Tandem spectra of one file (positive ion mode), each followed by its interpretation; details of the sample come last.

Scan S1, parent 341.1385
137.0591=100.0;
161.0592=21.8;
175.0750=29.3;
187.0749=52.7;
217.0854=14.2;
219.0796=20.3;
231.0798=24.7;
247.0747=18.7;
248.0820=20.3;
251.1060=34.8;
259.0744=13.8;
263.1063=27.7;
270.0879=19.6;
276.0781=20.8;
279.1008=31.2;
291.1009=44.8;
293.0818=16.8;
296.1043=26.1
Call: Ion formula C20H21O5+; adduct and structure open. Estimated probability 1.00. Observed at 7.8 min.
Peak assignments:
- 137.0591 C8H9O2+
- 161.0592 C10H9O2+
- 175.0750 C11H11O2+
- 187.0749 C12H11O2+
- 217.0854 C13H13O3+
- 219.0796 C16H11O+
- 231.0798 C17H11O+
- 247.0747 C17H11O2+ (loss of C3H10O3)
- 248.0820 C17H12O2+•
- 251.1060 C17H15O2+ (loss of C3H6O3)
- 259.0744 C18H11O2+ (loss of C2H10O3)
- 263.1063 C18H15O2+ (loss of C2H6O3)
- 270.0879 C16H14O4+•
- 279.1008 C18H15O3+ (loss of C2H6O2)
- 291.1009 C19H15O3+ (loss of CH6O2)

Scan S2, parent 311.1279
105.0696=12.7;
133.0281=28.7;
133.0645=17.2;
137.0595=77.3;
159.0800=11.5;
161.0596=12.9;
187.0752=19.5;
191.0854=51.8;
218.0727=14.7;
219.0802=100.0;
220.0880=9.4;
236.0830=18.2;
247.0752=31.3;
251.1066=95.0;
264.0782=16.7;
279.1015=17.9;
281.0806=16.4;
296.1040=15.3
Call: Ion formula C19H19O4+; adduct and structure open. Estimated probability 1.00. Observed at 8.4 min.
Peak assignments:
- 105.0696 C8H9+
- 133.0281 C8H5O2+
- 133.0645 C9H9O+
- 137.0595 C8H9O2+
- 159.0800 C11H11O+
- 161.0596 C10H9O2+
- 187.0752 C12H11O2+
- 191.0854 C15H11+
- 218.0727 C16H10O+•
- 219.0802 C16H11O+ (loss of C3H8O3)
- 236.0830 C16H12O2+•
- 247.0752 C17H11O2+ (loss of C2H8O2)
- 251.1066 C17H15O2+ (loss of C2H4O2)
- 281.0806 C17H13O4+ (loss of C2H6)
- 296.1040 C18H16O4+•

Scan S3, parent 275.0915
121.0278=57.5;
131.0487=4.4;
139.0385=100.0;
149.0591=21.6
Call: Neutral formula C15H14O5 ([M+H]+); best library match Afzelechin, SMILES c1cc(C2Oc3cc(O)cc(O)c3CC2O)ccc1O. No standard was run, so an isomer is possible. Belongs to Phenylpropanoids and polyketides > Flavonoids. Observed at 8.4 min.
Peak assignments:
- 121.0278 C7H5O2+
- 131.0487 C9H7O+
- 139.0385 C7H7O3+
- 149.0591 C9H9O2+

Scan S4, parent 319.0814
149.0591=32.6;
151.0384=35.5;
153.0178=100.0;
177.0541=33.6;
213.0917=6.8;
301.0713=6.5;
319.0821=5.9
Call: Likely formula C16H14O7 ([M+H]+, ion C16H15O7+). Estimated probability 0.97. Observed at 7.6 min.
Peak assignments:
- 149.0591 C9H9O2+
- 151.0384 C8H7O3+
- 153.0178 C7H5O4+
- 177.0541 C10H9O3+
- 319.0821 C16H15O7+ precursor

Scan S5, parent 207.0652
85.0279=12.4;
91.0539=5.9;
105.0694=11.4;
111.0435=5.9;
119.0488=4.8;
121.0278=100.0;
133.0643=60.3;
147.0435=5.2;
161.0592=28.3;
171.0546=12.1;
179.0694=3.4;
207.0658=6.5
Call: Ion formula C11H11O4+; adduct and structure open. Estimated probability 1.00. Observed at 6.5 min.
Peak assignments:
- 85.0279 C4H5O2+
- 91.0539 C7H7+
- 105.0694 C8H9+
- 111.0435 C6H7O2+ (loss of C5H4O2)
- 119.0488 C8H7O+ (loss of C3H4O3)
- 121.0278 C7H5O2+ (loss of C4H6O2)
- 133.0643 C9H9O+ (loss of C2H2O3)
- 147.0435 C9H7O2+ (loss of C2H4O2)
- 161.0592 C10H9O2+ (loss of CH2O2)
- 207.0658 C11H11O4+ precursor

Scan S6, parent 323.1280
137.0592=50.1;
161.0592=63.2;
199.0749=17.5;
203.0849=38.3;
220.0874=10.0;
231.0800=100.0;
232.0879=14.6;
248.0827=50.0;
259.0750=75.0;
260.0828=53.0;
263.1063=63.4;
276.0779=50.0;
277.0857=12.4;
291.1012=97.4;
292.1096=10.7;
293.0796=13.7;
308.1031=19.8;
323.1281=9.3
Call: Ion formula C20H19O4+; adduct and structure open. Estimated probability 1.00. Observed at 8.2 min.
Peak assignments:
- 137.0592 C8H9O2+
- 161.0592 C10H9O2+
- 199.0749 C13H11O2+
- 203.0849 C16H11+
- 231.0800 C17H11O+ (loss of C3H8O3)
- 232.0879 C17H12O+•
- 248.0827 C17H12O2+•
- 259.0750 C18H11O2+ (loss of C2H8O2)
- 260.0828 C18H12O2+•
- 263.1063 C18H15O2+ (loss of C2H4O2)
- 276.0779 C18H12O3+•
- 277.0857 C18H13O3+ (loss of C2H6O)
- 291.1012 C19H15O3+ (loss of CH4O)
- 293.0796 C18H13O4+ (loss of C2H6)
- 308.1031 C19H16O4+•
- 323.1281 C20H19O4+ precursor

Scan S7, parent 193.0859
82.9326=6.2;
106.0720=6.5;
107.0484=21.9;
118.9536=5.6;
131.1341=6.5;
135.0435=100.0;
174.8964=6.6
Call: Ion formula C11H13O3+; adduct and structure open. Estimated probability 1.00. Observed at 8.0 min.
Ranked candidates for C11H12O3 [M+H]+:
- Piperonyl acetone, CC(=O)CCc1ccc2c(c1)OCO2, p=22%
- something else, p=78%
Peak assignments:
- 107.0484 C7H7O+ (loss of C4H6O2)
- 135.0435 C8H7O2+ (loss of C3H6O)

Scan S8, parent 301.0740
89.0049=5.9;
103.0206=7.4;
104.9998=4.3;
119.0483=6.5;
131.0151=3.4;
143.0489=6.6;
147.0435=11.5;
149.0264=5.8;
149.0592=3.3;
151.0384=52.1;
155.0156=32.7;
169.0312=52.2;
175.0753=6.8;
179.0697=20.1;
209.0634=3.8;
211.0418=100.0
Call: Ion formula C13H17O6S+; adduct and structure open. Estimated probability 0.99. Observed at 8.5 min.
Peak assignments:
- 89.0049 C3H5OS+
- 103.0206 C4H7OS+
- 104.9998 C3H5O2S+
- 119.0483 C8H7O+
- 143.0489 C10H7O+
- 147.0435 C9H7O2+
- 149.0264 C5H9O3S+
- 151.0384 C8H7O3+
- 155.0156 C7H7O2S+
- 169.0312 C8H9O2S+
- 175.0753 C11H11O2+
- 179.0697 C10H11O3+
- 211.0418 C10H11O3S+ (loss of C3H6O3)

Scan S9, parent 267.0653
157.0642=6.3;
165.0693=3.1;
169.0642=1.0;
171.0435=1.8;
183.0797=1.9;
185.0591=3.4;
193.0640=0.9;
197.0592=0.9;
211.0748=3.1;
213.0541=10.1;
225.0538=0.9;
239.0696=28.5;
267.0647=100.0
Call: Likely formula C16H10O4 ([M+H]+, ion C16H11O4+). Estimated probability 0.72. Observed at 7.4 min.
Peak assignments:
- 165.0693 C13H9+
- 171.0435 C11H7O2+ (loss of C5H4O2)
- 183.0797 C13H11O+ (loss of C3O3)
- 185.0591 C12H9O2+ (loss of C4H2O2)
- 211.0748 C14H11O2+ (loss of C2O2)
- 213.0541 C13H9O3+ (loss of C3H2O)
- 239.0696 C15H11O3+ (loss of CO)
- 267.0647 C16H11O4+ precursor

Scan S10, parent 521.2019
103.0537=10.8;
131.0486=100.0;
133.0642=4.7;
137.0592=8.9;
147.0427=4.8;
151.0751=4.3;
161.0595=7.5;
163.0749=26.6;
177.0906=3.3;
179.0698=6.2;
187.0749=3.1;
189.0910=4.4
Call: Ion formula C26H33O11+; adduct and structure open. Estimated probability 1.00. Observed at 8.4 min.
Peak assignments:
- 103.0537 C8H7+
- 131.0486 C9H7O+
- 133.0642 C9H9O+
- 137.0592 C8H9O2+
- 147.0427 C9H7O2+
- 151.0751 C9H11O2+
- 161.0595 C10H9O2+
- 163.0749 C10H11O2+
- 179.0698 C10H11O3+
- 189.0910 C12H13O2+

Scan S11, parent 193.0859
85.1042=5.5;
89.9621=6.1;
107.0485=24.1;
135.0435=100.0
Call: Likely formula C11H12O3 ([M+H]+, ion C11H13O3+). Estimated probability 0.90. Observed at 7.5 min.
Ranked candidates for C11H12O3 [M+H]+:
- Piperonyl acetone, CC(=O)CCc1ccc2c(c1)OCO2, p=37%
- Helional, CC(C=O)Cc1ccc2c(c1)OCO2, p=9%
- something else, p=54%
Peak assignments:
- 107.0485 C7H7O+ (loss of C4H6O2)
- 135.0435 C8H7O2+ (loss of C3H6O)

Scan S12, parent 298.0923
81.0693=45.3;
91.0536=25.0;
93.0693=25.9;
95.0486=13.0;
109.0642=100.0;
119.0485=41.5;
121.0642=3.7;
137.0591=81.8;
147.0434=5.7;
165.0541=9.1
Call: Ion formula C13H16NO7+; adduct and structure open. Class: Carboxylic acids and derivatives. Estimated probability 0.99. Observed at 8.0 min.
Peak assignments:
- 81.0693 C6H9+
- 91.0536 C7H7+
- 93.0693 C7H9+
- 95.0486 C6H7O+
- 109.0642 C7H9O+
- 119.0485 C8H7O+
- 137.0591 C8H9O2+
- 147.0434 C9H7O2+
- 165.0541 C9H9O3+

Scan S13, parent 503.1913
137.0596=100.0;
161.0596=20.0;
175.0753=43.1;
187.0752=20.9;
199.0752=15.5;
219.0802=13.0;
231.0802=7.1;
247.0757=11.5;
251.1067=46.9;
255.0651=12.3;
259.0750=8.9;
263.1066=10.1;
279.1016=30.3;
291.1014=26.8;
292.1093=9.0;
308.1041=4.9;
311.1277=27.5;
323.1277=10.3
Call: Ion formula C26H31O10+; adduct and structure open. Estimated probability 1.00. Observed at 8.2 min.
Peak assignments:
- 137.0596 C8H9O2+
- 161.0596 C10H9O2+
- 175.0753 C11H11O2+
- 187.0752 C12H11O2+
- 199.0752 C13H11O2+
- 219.0802 C16H11O+
- 231.0802 C17H11O+
- 259.0750 C18H11O2+

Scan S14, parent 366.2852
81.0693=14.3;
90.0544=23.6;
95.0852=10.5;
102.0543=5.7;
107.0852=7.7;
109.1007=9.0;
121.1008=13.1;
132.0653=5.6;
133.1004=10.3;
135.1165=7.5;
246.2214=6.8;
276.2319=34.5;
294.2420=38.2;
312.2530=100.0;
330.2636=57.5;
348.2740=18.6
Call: Likely formula C18H39NO6 ([M+H]+, ion C18H40NO6+). Estimated probability 0.95. Observed at 8.7 min.
Peak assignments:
- 81.0693 C6H9+
- 90.0544 C3H8NO2+
- 95.0852 C7H11+
- 102.0543 C4H8NO2+
- 107.0852 C8H11+
- 109.1007 C8H13+
- 121.1008 C9H13+
- 132.0653 C5H10NO3+
- 133.1004 C10H13+
- 135.1165 C10H15+
- 246.2214 C17H28N+
- 276.2319 C18H30NO+ (loss of H10O5)
- 294.2420 C18H32NO2+ (loss of H8O4)
- 312.2530 C18H34NO3+ (loss of 3 H2O)
- 348.2740 C18H38NO5+ (loss of H2O)

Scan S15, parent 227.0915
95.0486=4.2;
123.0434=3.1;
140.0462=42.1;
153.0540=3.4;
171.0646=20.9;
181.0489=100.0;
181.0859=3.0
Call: Ion formula C11H15O5+; adduct and structure open. Class: Organooxygen compounds. Estimated probability 1.00. Observed at 7.0 min.
Peak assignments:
- 95.0486 C6H7O+
- 140.0462 C7H8O3+•
- 171.0646 C8H11O4+ (loss of C3H4O)
- 181.0489 C9H9O4+ (loss of C2H6O)

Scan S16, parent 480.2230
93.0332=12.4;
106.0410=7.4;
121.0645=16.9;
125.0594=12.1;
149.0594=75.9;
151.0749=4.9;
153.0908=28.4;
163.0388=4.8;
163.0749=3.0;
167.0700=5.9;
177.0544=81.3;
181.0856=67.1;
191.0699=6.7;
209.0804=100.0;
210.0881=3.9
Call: Likely formula C24H30O9 ([M+NH4]+, ion C24H34NO9+). Estimated probability 0.97. Observed at 8.7 min.
Peak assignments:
- 93.0332 C6H5O+
- 121.0645 C8H9O+
- 125.0594 C7H9O2+
- 149.0594 C9H9O2+
- 151.0749 C9H11O2+
- 153.0908 C9H13O2+
- 163.0388 C9H7O3+
- 167.0700 C9H11O3+
- 177.0544 C10H9O3+
- 181.0856 C10H13O3+
- 191.0699 C11H11O3+
- 209.0804 C11H13O4+

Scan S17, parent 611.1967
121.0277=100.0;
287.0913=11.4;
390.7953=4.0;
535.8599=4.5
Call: Ion formula C28H35O15+; adduct and structure open. Estimated probability 0.96. Observed at 7.8 min.
Peak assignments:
- 121.0277 C7H5O2+

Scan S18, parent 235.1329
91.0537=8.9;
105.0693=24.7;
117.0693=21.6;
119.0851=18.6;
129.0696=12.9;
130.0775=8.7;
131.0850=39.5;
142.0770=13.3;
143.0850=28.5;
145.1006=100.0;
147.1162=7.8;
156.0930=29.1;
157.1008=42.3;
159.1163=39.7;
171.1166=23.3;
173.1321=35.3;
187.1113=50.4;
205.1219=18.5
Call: Likely formula C14H18O3 ([M+H]+, ion C14H19O3+). Estimated probability 0.76. Observed at 7.8 min.
Ranked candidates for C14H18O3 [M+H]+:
- Pterosin G, Cc1cc2c(c(C)c1CCO)C(=O)C(CO)C2, p=11%
- CC1=CC2CC(C)(C)C(O)C2C2=C1COC2=O, p=4%
- something else, p=85%
Peak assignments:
- 91.0537 C7H7+
- 105.0693 C8H9+
- 117.0693 C9H9+
- 119.0851 C9H11+
- 129.0696 C10H9+
- 131.0850 C10H11+
- 142.0770 C11H10+•
- 143.0850 C11H11+ (loss of C3H8O3)
- 145.1006 C11H13+ (loss of C3H6O3)
- 147.1162 C11H15+ (loss of C3H4O3)
- 156.0930 C12H12+•
- 157.1008 C12H13+ (loss of C2H6O3)
- 159.1163 C12H15+ (loss of C2H4O3)
- 171.1166 C13H15+ (loss of CH2O2 + H2O)
- 173.1321 C13H17+ (loss of CH2O3)
- 187.1113 C13H15O+ (loss of CH4O2)
- 205.1219 C13H17O2+ (loss of CH2O)

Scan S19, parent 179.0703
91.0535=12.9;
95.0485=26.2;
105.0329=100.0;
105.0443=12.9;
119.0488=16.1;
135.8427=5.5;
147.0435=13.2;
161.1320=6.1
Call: Ion formula C10H11O3+; adduct and structure open. Estimated probability 1.00. Observed at 7.9 min.
Peak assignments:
- 91.0535 C7H7+ (loss of C3H4O3)
- 95.0485 C6H7O+ (loss of C4H4O2)
- 105.0329 C7H5O+ (loss of C3H6O2)
- 119.0488 C8H7O+ (loss of C2H4O2)
- 147.0435 C9H7O2+ (loss of CH4O)

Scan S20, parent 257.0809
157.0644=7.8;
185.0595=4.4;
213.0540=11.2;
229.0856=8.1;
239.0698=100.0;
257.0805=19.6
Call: Ion formula C15H13O4+; adduct and structure open. Estimated probability 1.00. Observed at 8.5 min.
Peak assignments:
- 157.0644 C11H9O+
- 185.0595 C12H9O2+ (loss of C3H4O2)
- 213.0540 C13H9O3+ (loss of C2H4O)
- 229.0856 C14H13O3+ (loss of CO)
- 239.0698 C15H11O3+ (loss of H2O)
- 257.0805 C15H13O4+ precursor

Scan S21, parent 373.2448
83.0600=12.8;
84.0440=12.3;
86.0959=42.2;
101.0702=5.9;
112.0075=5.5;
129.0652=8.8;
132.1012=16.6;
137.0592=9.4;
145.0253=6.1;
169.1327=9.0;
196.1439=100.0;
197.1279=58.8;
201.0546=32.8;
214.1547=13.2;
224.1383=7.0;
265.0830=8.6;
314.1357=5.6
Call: Likely formula C17H32N4O5 ([M+H]+, ion C17H33N4O5+). Estimated probability 0.97. Observed at 8.6 min.
Peak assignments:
- 83.0600 C4H7N2+
- 84.0440 C4H6NO+
- 86.0959 C5H12N+
- 101.0702 C4H9N2O+
- 129.0652 C5H9N2O2+
- 132.1012 C6H14NO2+
- 137.0592 C8H9O2+
- 169.1327 C9H17N2O+
- 196.1439 C10H18N3O+
- 197.1279 C10H17N2O2+
- 201.0546 C12H9O3+
- 214.1547 C10H20N3O2+
- 224.1383 C11H18N3O2+

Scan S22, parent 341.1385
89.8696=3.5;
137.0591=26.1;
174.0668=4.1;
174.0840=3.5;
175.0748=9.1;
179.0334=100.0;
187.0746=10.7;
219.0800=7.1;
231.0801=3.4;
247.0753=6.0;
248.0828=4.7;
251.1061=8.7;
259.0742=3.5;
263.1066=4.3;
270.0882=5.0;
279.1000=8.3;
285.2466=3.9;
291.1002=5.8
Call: Ion formula C20H21O5+; adduct and structure open. Estimated probability 1.00. Observed at 7.0 min.
Peak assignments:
- 137.0591 C8H9O2+
- 175.0748 C11H11O2+
- 179.0334 C9H7O4+
- 187.0746 C12H11O2+
- 219.0800 C16H11O+
- 247.0753 C17H11O2+ (loss of C3H10O3)
- 251.1061 C17H15O2+ (loss of C3H6O3)
- 279.1000 C18H15O3+ (loss of C2H6O2)
- 291.1002 C19H15O3+ (loss of CH6O2)

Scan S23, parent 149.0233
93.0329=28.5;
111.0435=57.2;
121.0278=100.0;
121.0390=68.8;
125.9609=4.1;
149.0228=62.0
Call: Ion formula C8H5O3+; adduct and structure open. Estimated probability 1.00. Observed at 7.9 min.
Peak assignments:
- 93.0329 C6H5O+ (loss of C2O2)
- 121.0278 C7H5O2+ (loss of CO)
- 149.0228 C8H5O3+ precursor

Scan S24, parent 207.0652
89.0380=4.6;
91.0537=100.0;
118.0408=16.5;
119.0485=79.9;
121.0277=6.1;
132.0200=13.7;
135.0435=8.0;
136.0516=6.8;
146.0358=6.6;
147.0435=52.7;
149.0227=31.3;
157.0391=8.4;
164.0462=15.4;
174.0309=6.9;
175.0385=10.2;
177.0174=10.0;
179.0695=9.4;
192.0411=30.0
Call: Putatively Sinapic acid (C11H12O5, [M+H-H2O]+): C(=Cc1cc(OC)c(O)c(OC)c1)C(=O)O. (Phenylpropanoids and polyketides / Cinnamic acids and derivatives). Observed at 7.8 min.
Peak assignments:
- 89.0380 C7H5+
- 91.0537 C7H7+ benzyl/tropylium
- 118.0408 C8H6O+•
- 119.0485 C8H7O+ (loss of C3H4O3)
- 121.0277 C7H5O2+ (loss of C4H6O2)
- 135.0435 C8H7O2+ (loss of C3H4O2)
- 147.0435 C9H7O2+ coumaroyl acylium
- 149.0227 C8H5O3+ (loss of C3H6O)
- 164.0462 C9H8O3+•
- 175.0385 C10H7O3+ (loss of CH4O)
- 177.0174 C9H5O4+ (loss of C2H6)
- 179.0695 C10H11O3+ (loss of CO)
- 192.0411 C10H8O4+•

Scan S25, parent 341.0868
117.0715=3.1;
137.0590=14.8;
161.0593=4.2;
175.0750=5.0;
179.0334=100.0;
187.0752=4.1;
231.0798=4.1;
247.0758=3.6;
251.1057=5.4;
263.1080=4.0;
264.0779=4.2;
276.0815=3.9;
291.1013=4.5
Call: Likely formula C15H16O9 ([M+H]+, ion C15H17O9+). Estimated probability 0.97. Observed at 6.7 min.
Ranked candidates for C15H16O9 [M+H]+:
- Esculin, O=c1ccc2cc(OC3OC(CO)C(O)C(O)C3O)c(O)cc2o1, p=30%
- Daphnin, O=c1ccc2ccc(OC3OC(CO)C(O)C(O)C3O)c(O)c2o1, p=5%
- Cichoriin, O=c1ccc2cc(O)c(OC3OC(CO)C(O)C(O)C3O)cc2o1, p=3%
- something else, p=62%
Peak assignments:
- 137.0590 C8H9O2+
- 161.0593 C10H9O2+
- 175.0750 C11H11O2+
- 179.0334 C9H7O4+
- 187.0752 C12H11O2+

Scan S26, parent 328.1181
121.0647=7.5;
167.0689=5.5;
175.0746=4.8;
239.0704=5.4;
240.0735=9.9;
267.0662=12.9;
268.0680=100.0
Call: Unassigned. Observed at 7.9 min.

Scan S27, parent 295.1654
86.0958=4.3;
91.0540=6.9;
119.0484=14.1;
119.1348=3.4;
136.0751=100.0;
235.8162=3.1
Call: [M+H]+ of C15H22N2O4: H-Tyr-Leu-OH, CC(C)CC(NC(=O)C(N)Cc1ccc(O)cc1)C(=O)O, or an isomer much like it. Class: Carboxylic acids and derivatives. Estimated probability 0.95. Observed at 7.0 min.
Ranked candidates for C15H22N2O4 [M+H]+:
- H-Tyr-Leu-OH, CC(C)CC(NC(=O)C(N)Cc1ccc(O)cc1)C(=O)O, p=40%
- H-Tyr-Ile-OH, CCC(C)C(NC(=O)C(N)Cc1ccc(O)cc1)C(=O)O, p=9%
- something else, p=51%
Peak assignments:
- 86.0958 C5H12N+
- 91.0540 C7H7+
- 119.0484 C8H7O+
- 136.0751 C8H10NO+

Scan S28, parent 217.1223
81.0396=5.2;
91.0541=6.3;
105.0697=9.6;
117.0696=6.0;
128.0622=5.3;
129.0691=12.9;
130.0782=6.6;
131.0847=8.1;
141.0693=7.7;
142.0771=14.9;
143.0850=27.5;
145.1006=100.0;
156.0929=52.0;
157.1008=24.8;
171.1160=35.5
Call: Ion formula C14H17O2+; adduct and structure open. Estimated probability 1.00. Observed at 7.9 min.
Peak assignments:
- 91.0541 C7H7+
- 105.0697 C8H9+
- 117.0696 C9H9+
- 129.0691 C10H9+ (loss of C4H8O2)
- 131.0847 C10H11+ (loss of C4H6O2)
- 141.0693 C11H9+ (loss of C3H8O2)
- 142.0771 C11H10+•
- 143.0850 C11H11+ (loss of C3H6O2)
- 145.1006 C11H13+ (loss of C3H4O2)
- 156.0929 C12H12+•
- 157.1008 C12H13+ (loss of C2H4O2)
- 171.1160 C13H15+ (loss of CH2O2)

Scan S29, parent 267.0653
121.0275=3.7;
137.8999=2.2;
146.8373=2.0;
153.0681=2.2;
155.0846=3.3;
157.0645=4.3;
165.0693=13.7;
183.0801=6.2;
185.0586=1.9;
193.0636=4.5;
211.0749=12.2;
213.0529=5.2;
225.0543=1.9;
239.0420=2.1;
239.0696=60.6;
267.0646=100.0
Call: Ion formula C16H11O4+; adduct and structure open. Estimated probability 1.00. Observed at 7.8 min.
Peak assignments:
- 121.0275 C7H5O2+
- 165.0693 C13H9+
- 183.0801 C13H11O+ (loss of C3O3)
- 193.0636 C14H9O+ (loss of C2H2O3)
- 211.0749 C14H11O2+ (loss of C2O2)
- 213.0529 C13H9O3+ (loss of C3H2O)
- 239.0696 C15H11O3+ (loss of CO)
- 267.0646 C16H11O4+ precursor

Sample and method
Organism: Sorghum bicolor
Mass spectrometer: Orbitrap Fusion
Preparation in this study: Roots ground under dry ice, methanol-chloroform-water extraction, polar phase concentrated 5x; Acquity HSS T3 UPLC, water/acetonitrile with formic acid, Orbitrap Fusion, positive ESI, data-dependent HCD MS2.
Material: root
Strain: accession PI56
Method: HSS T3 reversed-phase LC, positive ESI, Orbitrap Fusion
Study: Sorghum Root Metabolomics
Keywords: Sorghum, root, plant
